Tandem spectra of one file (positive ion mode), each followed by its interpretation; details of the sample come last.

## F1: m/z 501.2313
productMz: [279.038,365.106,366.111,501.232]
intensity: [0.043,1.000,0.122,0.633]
Ion C22H38NaO11+, likely [M+Na]+ of C22H38O11; structure open. Estimated probability 0.94. RT = 252 s.
Fragment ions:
m/z 365.106 C12H22NaO11+
m/z 501.232 C22H38NaO11+ precursor

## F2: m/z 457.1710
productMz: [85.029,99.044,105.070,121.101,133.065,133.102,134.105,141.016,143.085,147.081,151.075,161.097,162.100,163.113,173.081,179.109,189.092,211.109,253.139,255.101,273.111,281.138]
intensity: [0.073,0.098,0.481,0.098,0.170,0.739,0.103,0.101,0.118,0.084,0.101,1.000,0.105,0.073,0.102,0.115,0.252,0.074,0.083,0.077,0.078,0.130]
The ion is C21H29O11+. Estimated probability 0.96. RT = 253 s.
Fragment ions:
m/z 85.029 C4H5O2+
m/z 99.044 C5H7O2+
m/z 105.070 C8H9+
m/z 121.101 C9H13+
m/z 133.065 C9H9O+
m/z 133.102 C10H13+
m/z 147.081 C10H11O+
m/z 151.075 C9H11O2+
m/z 161.097 C11H13O+
m/z 163.113 C11H15O+
m/z 173.081 C8H13O4+
m/z 189.092 C12H13O2+

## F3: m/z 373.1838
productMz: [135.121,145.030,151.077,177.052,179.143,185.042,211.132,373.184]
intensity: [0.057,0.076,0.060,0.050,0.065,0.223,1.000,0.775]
The ion is C16H30NaO8+. Estimated probability 0.93. RT = 258 s.
Candidates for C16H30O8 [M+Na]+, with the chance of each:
Galactose grease, COC(=O)CCCCCCCCOC1OC(CO)C(O)C(O)C1O (0.14)
O=C(O)CCCCCCCCCOC1OC(CO)C(O)C(O)C1O (0.11)
O=C(CCCCCCCCCO)OC1OC(CO)C(O)C(O)C1O (in silico) (0.04)
not listed (0.71)
Fragment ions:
m/z 145.030 C9H5O2+
m/z 151.077 C9H11O2+
m/z 179.143 C12H19O+
m/z 185.042 C6H10NaO5+
m/z 211.132 C10H20NaO3+
m/z 373.184 C16H30NaO8+ precursor

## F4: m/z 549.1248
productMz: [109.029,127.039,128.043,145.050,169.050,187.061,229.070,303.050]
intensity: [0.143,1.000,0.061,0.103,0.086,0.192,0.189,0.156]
Ion C25H25O14+, likely [M+H]+ of C25H24O14; structure open. Estimated probability 0.98. RT = 271 s.
Candidates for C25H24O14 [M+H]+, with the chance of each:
Quercetin 3-(3'',6''-diacetylgalactoside), CC(=O)OCC1OC(Oc2c(-c3ccc(O)c(O)c3)oc3cc(O)cc(O)c3c2=O)C(O)C(OC(C)=O)C1O (0.08)
CC(=O)OC1C(Oc2c(-c3ccc(O)c(O)c3)oc3cc(O)cc(O)c3c2=O)OC(CO)C(O)C1OC(C)=O (in silico) (0.05)
not listed (0.87)
Fragment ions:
m/z 109.029 C6H5O2+
m/z 127.039 C6H7O3+
m/z 145.050 C6H9O4+
m/z 169.050 C8H9O4+
m/z 187.061 C8H11O5+
m/z 229.070 C10H13O6+
m/z 303.050 C15H11O7+

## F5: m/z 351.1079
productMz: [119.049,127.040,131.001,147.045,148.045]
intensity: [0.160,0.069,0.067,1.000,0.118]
The ion is C17H19O8+. Estimated probability 1.00. RT = 276 s.
Fragment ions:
m/z 119.049 C8H7O+
m/z 127.040 C6H7O3+
m/z 147.045 C9H7O2+

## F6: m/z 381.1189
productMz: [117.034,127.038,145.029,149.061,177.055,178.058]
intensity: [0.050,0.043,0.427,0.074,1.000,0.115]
The ion is C18H21O9+. Estimated probability 0.96. RT = 280 s.
Fragment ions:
m/z 117.034 C8H5O+
m/z 127.038 C6H7O3+
m/z 145.029 C9H5O2+
m/z 149.061 C9H9O2+
m/z 177.055 C10H9O3+

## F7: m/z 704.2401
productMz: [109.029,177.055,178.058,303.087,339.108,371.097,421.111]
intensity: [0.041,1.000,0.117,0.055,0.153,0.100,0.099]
Ion C30H42NO18+, likely [M+NH4]+ of C30H38O18; structure open. Class: Carboxylic acids and derivatives. Estimated probability 0.96. RT = 282 s.
Candidates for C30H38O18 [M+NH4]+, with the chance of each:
COc1cc(C=CC(=O)OCC2OC(COC(C)=O)(OC3OC(COC(C)=O)C(OC(C)=O)C(O)C3OC(C)=O)C(O)C2O)ccc1O (0.07)
COc1cc(C=CC(=O)OC2C(O)C(CO)OC2(COC(C)=O)OC2OC(COC(C)=O)C(O)C(OC(C)=O)C2OC(C)=O)ccc1O (0.04)
COc1cc(C=CC(=O)OC2C(O)C(COC(C)=O)OC2(CO)OC2OC(COC(C)=O)C(OC(C)=O)C(OC(C)=O)C2O)ccc1O (in silico) (0.03)
COc1cc(C=CC(=O)OC2C(O)C(COC(C)=O)OC2(COC(C)=O)OC2OC(COC(C)=O)C(O)C(O)C2OC(C)=O)ccc1O (in silico) (0.03)
not listed (0.83)
Fragment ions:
m/z 109.029 C6H5O2+
m/z 177.055 C10H9O3+
m/z 303.087 C16H15O6+
m/z 339.108 C16H19O8+

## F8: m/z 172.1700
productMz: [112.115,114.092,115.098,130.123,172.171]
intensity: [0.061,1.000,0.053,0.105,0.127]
Ion C10H22NO+, likely [M+H]+ of C10H21NO; structure open. Estimated probability 0.98. RT = 295 s.
Candidates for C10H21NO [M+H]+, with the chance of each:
WS-23, CNC(=O)C(C)(C(C)C)C(C)C (0.44)
not listed (0.56)
Fragment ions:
m/z 114.092 C6H12NO+ (C4H10 lost)
m/z 130.123 C7H16NO+ (C3H6 lost)
m/z 172.171 C10H22NO+ precursor

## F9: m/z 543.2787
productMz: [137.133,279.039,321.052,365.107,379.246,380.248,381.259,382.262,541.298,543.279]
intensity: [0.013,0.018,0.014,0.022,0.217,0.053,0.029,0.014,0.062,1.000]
Ion C25H44NaO11+, likely [M+Na]+ of C25H44O11; structure open. Another ion of the same compound would help confirm this. Estimated probability 0.93. RT = 300 s.
Fragment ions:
m/z 137.133 C10H17+
m/z 365.107 C12H22NaO11+
m/z 379.246 C20H36NaO5+
m/z 543.279 C25H44NaO11+ precursor

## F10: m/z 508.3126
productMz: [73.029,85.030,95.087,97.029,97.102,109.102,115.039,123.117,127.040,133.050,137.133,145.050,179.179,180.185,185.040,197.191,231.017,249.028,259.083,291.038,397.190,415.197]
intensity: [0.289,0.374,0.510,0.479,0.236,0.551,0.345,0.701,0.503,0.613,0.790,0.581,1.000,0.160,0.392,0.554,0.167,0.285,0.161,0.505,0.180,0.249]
Ion C24H46NO10+, likely [M+NH4]+ of C24H42O10; structure open. Estimated probability 0.91. RT = 312 s.
Candidates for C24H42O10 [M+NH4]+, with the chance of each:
CC1=C(CCC(C)OC2OC(COC3OCC(O)C(O)C3O)C(O)C(O)C2O)C(C)(C)CCC1 (0.37)
not listed (0.63)
Fragment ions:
m/z 73.029 C3H5O2+
m/z 97.029 C5H5O2+
m/z 97.102 C7H13+
m/z 109.102 C8H13+
m/z 115.039 C5H7O3+
m/z 123.117 C9H15+
m/z 127.040 C6H7O3+
m/z 133.050 C5H9O4+
m/z 137.133 C10H17+
m/z 145.050 C6H9O4+
m/z 179.179 C13H23+
m/z 197.191 C13H25O+

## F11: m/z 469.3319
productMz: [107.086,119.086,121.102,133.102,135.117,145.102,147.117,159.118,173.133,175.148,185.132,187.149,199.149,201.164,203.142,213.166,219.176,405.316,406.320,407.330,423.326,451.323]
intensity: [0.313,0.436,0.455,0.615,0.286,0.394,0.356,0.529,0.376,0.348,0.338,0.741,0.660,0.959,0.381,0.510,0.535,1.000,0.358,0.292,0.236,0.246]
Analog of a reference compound (C=C(C)C1CCC2(C(=O)O)CCC3(C)C(CCC4C5(C)CCC(=O)C(C)(C)C5C(O)CC43C)C12); mass difference -2.0157, -H2. (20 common, 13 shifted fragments) So [M+H]+ of C30H44O4. Suggests two fewer hydrogens (one more ring or double bond). The link is tentative. RT = 335 s.
Fragment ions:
m/z 107.086 C8H11+
m/z 119.086 C9H11+
m/z 121.102 C9H13+
m/z 133.102 C10H13+
m/z 135.117 C10H15+
m/z 145.102 C11H13+
m/z 147.117 C11H15+
m/z 159.118 C12H15+
m/z 173.133 C13H17+
m/z 175.148 C13H19+
m/z 187.149 C14H19+
m/z 199.149 C15H19+
m/z 201.164 C15H21+
m/z 219.176 C15H23O+
m/z 405.316 C29H41O+ (CH2O2 + H2O lost)
m/z 451.323 C30H43O3+ (H2O lost)

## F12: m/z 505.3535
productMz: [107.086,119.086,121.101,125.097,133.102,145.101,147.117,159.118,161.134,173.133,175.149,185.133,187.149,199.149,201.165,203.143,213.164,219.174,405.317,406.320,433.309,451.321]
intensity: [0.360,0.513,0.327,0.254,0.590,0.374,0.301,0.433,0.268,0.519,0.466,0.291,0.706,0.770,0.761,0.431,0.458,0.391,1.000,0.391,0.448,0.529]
Ion C30H49O6+, likely [M+H]+ of C30H48O6; structure open. Estimated probability 0.98. RT = 335 s.
Fragment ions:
m/z 107.086 C8H11+
m/z 119.086 C9H11+
m/z 121.101 C9H13+
m/z 125.097 C8H13O+
m/z 133.102 C10H13+
m/z 145.101 C11H13+
m/z 147.117 C11H15+
m/z 159.118 C12H15+
m/z 161.134 C12H17+
m/z 173.133 C13H17+
m/z 175.149 C13H19+
m/z 185.133 C14H17+
m/z 187.149 C14H19+
m/z 199.149 C15H19+
m/z 201.165 C15H21+
m/z 203.143 C14H19O+
m/z 213.164 C16H21+
m/z 219.174 C15H23O+
m/z 405.317 C29H41O+

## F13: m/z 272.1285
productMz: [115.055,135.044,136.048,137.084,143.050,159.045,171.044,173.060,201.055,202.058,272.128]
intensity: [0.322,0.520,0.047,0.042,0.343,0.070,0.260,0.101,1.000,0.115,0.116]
[M+H]+, C16H17NO3, c1(C=CC=CC(=O)N2CCCC2)ccc2c(c1)OCO2, Piperyline [level 2]. RT = 336 s.
Fragment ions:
m/z 115.055 C9H7+
m/z 135.044 C8H7O2+
m/z 143.050 C10H7O+
m/z 159.045 C10H7O2+
m/z 171.044 C11H7O2+
m/z 173.060 C11H9O2+ (*C=CC=Cc1ccc2c(c1)OCO2)
m/z 201.055 C12H9O3+ (*C(=O)C=CC=Cc1ccc2c(c1)OCO2)
m/z 272.128 C16H18NO3+ precursor

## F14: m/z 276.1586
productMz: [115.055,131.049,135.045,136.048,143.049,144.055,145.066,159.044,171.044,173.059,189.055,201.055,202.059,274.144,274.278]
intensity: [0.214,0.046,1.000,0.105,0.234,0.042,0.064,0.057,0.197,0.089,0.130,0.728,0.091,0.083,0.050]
The ion is C16H22NO3+. Estimated probability 1.00. RT = 351 s.
Fragment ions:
m/z 115.055 C9H7+
m/z 131.049 C9H7O+
m/z 135.045 C8H7O2+
m/z 143.049 C10H7O+
m/z 145.066 C10H9O+
m/z 159.044 C10H7O2+
m/z 173.059 C11H9O2+
m/z 189.055 C11H9O3+ (C5H13N lost)

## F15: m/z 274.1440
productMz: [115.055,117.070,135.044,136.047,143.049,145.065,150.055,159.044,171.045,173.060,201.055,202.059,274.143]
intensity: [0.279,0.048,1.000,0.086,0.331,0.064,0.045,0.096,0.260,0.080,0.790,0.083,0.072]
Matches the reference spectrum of Piperlonguminine. Formula C16H19NO3, ion [M+H]+, structure CC(C)CNC(=O)C=CC=Cc1ccc2c(c1)OCO2. RT = 352 s.
Fragment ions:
m/z 115.055 C9H7+
m/z 117.070 C9H9+
m/z 135.044 C8H7O2+
m/z 143.049 C10H7O+
m/z 145.065 C10H9O+
m/z 150.055 C8H8NO2+
m/z 159.044 C10H7O2+
m/z 171.045 C11H7O2+
m/z 173.060 C11H9O2+ (*C=CC=Cc1ccc2c(c1)OCO2)
m/z 201.055 C12H9O3+ (*C(=O)C=CC=Cc1ccc2c(c1)OCO2)
m/z 274.143 C16H20NO3+ precursor

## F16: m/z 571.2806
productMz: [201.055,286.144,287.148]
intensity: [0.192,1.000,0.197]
The ion is C34H39N2O6+. Class: Benzodioxoles. Estimated probability 1.00. RT = 362 s.
Fragment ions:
m/z 201.055 C12H9O3+
m/z 286.144 C17H20NO3+

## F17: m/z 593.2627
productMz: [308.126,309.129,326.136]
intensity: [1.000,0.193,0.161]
The ion is C34H38N2NaO6+. Estimated probability 0.96. RT = 363 s.
Fragment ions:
m/z 308.126 C17H19NNaO3+

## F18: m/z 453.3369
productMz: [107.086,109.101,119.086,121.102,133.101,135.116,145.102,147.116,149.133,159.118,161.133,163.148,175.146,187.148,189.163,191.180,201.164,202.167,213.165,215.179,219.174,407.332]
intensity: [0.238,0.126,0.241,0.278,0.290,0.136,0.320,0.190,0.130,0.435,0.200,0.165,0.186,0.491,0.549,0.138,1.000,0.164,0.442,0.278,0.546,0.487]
The ion is C30H45O3+. Estimated probability 1.00. RT = 367 s.
Fragment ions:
m/z 107.086 C8H11+
m/z 109.101 C8H13+
m/z 119.086 C9H11+
m/z 121.102 C9H13+
m/z 133.101 C10H13+
m/z 135.116 C10H15+
m/z 145.102 C11H13+
m/z 149.133 C11H17+
m/z 159.118 C12H15+
m/z 161.133 C12H17+
m/z 163.148 C12H19+
m/z 187.148 C14H19+
m/z 189.163 C14H21+
m/z 191.180 C14H23+
m/z 201.164 C15H21+
m/z 213.165 C16H21+
m/z 215.179 C16H23+
m/z 219.174 C15H23O+
m/z 407.332 C29H43O+ (CH2O2 lost)

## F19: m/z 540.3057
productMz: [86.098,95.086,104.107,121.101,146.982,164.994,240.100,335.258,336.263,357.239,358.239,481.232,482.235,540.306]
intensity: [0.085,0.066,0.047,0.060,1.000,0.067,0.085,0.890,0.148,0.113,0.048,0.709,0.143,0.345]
Ion C26H48NNaO7P+, likely [M+Na]+ of C26H48NO7P; structure open. Class: Glycerophospholipids. Estimated probability 0.98. RT = 386 s.
Fragment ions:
m/z 86.098 C5H12N+
m/z 95.086 C7H11+
m/z 104.107 C5H14NO+
m/z 121.101 C9H13+
m/z 146.982 C2H5NaO4P+
m/z 335.258 C21H35O3+
m/z 540.306 C26H48NNaO7P+ precursor

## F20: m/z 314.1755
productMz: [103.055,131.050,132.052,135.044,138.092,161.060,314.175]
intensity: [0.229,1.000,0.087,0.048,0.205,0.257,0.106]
The ion is C19H24NO3+. Estimated probability 1.00. RT = 390 s.
Fragment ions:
m/z 103.055 C8H7+
m/z 131.050 C9H7O+
m/z 135.044 C8H7O2+
m/z 138.092 C8H12NO+
m/z 161.060 C10H9O2+
m/z 314.175 C19H24NO3+ precursor

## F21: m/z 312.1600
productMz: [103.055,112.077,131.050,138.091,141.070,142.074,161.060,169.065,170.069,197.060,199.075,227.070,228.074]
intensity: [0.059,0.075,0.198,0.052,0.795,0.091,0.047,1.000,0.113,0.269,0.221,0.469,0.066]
The ion is C19H22NO3+. Class: Benzodioxoles. Estimated probability 1.00. RT = 393 s.
Fragment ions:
m/z 103.055 C8H7+
m/z 112.077 C6H10NO+
m/z 131.050 C9H7O+
m/z 138.091 C8H12NO+
m/z 141.070 C11H9+
m/z 161.060 C10H9O2+
m/z 169.065 C12H9O+
m/z 197.060 C13H9O2+
m/z 199.075 C13H11O2+
m/z 227.070 C14H11O3+ (C5H11N lost)

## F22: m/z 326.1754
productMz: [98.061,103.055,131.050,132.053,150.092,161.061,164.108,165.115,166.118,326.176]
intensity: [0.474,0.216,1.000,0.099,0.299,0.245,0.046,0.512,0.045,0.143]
The ion is C20H24NO3+. Estimated probability 1.00. RT = 398 s.
Fragment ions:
m/z 98.061 C5H8NO+
m/z 103.055 C8H7+
m/z 131.050 C9H7O+
m/z 150.092 C9H12NO+
m/z 161.061 C10H9O2+
m/z 164.108 C10H14NO+
m/z 165.115 C10H15NO+•
m/z 326.176 C20H24NO3+ precursor

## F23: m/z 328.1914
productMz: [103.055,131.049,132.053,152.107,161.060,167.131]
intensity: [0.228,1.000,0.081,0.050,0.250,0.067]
The ion is C20H26NO3+. Estimated probability 1.00. RT = 410 s.
Fragment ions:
m/z 103.055 C8H7+
m/z 131.049 C9H7O+
m/z 152.107 C9H14NO+
m/z 161.060 C10H9O2+

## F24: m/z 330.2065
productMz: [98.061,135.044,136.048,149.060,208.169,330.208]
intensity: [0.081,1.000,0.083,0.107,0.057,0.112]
The ion is C20H28NO3+. Estimated probability 1.00. RT = 418 s.
Fragment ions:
m/z 98.061 C5H8NO+
m/z 135.044 C8H7O2+
m/z 149.060 C9H9O2+
m/z 330.208 C20H28NO3+ precursor

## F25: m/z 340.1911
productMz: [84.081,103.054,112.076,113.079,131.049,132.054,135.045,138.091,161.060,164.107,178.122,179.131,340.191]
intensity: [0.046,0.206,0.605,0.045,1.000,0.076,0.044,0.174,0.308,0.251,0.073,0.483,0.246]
The ion is C21H26NO3+. Estimated probability 0.99. RT = 423 s.
Fragment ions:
m/z 84.081 C5H10N+
m/z 103.054 C8H7+
m/z 112.076 C6H10NO+
m/z 131.049 C9H7O+
m/z 135.045 C8H7O2+
m/z 138.091 C8H12NO+
m/z 161.060 C10H9O2+
m/z 164.107 C10H14NO+
m/z 179.131 C11H17NO+•
m/z 340.191 C21H26NO3+ precursor

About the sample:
Source given for the study: food metagenome
MS platform: maXis
Study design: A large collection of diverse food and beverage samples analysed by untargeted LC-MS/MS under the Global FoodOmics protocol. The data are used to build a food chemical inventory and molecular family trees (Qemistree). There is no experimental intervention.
Material: blenham apricot
Title: GFOP - subsets - Qemistree
Repository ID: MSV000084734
